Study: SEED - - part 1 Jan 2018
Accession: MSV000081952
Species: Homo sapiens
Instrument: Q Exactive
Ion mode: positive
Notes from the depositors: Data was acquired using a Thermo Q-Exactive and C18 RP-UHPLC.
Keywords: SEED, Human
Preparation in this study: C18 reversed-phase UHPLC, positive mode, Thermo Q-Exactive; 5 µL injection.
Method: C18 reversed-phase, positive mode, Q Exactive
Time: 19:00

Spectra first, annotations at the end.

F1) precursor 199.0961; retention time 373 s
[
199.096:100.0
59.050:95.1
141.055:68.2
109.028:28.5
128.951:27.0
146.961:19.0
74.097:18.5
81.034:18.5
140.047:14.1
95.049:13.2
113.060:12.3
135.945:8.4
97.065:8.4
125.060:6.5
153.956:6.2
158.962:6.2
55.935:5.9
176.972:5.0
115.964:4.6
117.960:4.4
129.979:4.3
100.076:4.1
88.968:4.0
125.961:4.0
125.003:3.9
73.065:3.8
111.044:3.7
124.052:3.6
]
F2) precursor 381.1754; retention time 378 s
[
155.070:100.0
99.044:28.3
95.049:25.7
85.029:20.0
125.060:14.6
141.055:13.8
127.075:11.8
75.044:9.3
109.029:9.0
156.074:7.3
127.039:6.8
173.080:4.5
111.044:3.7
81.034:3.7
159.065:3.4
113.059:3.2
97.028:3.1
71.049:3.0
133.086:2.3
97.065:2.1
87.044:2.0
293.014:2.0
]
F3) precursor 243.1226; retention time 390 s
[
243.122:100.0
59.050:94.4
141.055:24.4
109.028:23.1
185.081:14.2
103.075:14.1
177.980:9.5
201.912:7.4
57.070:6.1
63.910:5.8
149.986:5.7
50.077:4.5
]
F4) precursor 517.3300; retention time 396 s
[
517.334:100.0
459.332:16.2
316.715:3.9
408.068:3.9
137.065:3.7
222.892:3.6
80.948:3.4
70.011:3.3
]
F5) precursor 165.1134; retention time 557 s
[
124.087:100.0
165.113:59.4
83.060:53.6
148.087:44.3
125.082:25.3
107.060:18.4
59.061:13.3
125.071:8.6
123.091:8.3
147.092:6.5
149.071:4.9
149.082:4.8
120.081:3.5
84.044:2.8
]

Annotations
F1 (199.0961): Ion formula C10H15O4+; adduct and structure open.
Peaks:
  m/z 59.050 C3H7O+
  m/z 81.034 C5H5O+
  m/z 95.049 C6H7O+
  m/z 97.065 C6H9O+
  m/z 109.028 C6H5O2+ (loss of C4H10O2)
  m/z 113.060 C6H9O2+ (loss of C4H6O2)
  m/z 125.060 C7H9O2+ (loss of C3H6O2)
  m/z 140.047 C7H8O3+•
  m/z 141.055 C7H9O3+ (loss of C3H6O)
  m/z 199.096 C10H15O4+ precursor
F2 (381.1754): Ion formula C16H29O10+; adduct and structure open.
Chance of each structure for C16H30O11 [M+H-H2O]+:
  COCC1OC(OC2C(COC)OC(O)C(OC)C2O)C(OC)C(O)C1O (0.30)
  COCC1OC(OC2C(COC)OC(O)C(O)C2OC)C(O)C(OC)C1O (0.12)
  something else (0.58)
Peaks:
  m/z 75.044 C3H7O2+
  m/z 85.029 C4H5O2+
  m/z 95.049 C6H7O+
  m/z 99.044 C5H7O2+
  m/z 109.029 C6H5O2+
  m/z 125.060 C7H9O2+
  m/z 127.039 C6H7O3+
  m/z 127.075 C7H11O2+
  m/z 141.055 C7H9O3+
  m/z 155.070 C8H11O3+
  m/z 173.080 C8H13O4+
F3 (243.1226): Ion formula C12H19O5+; adduct and structure open.
Peaks:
  m/z 57.070 C4H9+
  m/z 59.050 C3H7O+
  m/z 103.075 C5H11O2+
  m/z 109.028 C6H5O2+
  m/z 141.055 C7H9O3+
  m/z 185.081 C9H13O4+ (loss of C3H6O)
  m/z 243.122 C12H19O5+ precursor
F4 (517.3300): Unassigned.
F5 (165.1134): Ion formula C8H13N4+; adduct and structure open.
Peaks:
  m/z 59.061 C2H7N2+
  m/z 83.060 C4H7N2+ (loss of C4H6N2)
  m/z 107.060 C6H7N2+ (loss of C2H6N2)
  m/z 123.091 C7H11N2+ (loss of CH2N2)
  m/z 124.087 C6H10N3+ (loss of C2H3N)
  m/z 125.082 C5H9N4+ (loss of C3H4)
  m/z 148.087 C8H10N3+ (loss of NH3)
  m/z 149.082 C7H9N4+ (loss of CH4)
  m/z 165.113 C8H13N4+ precursor
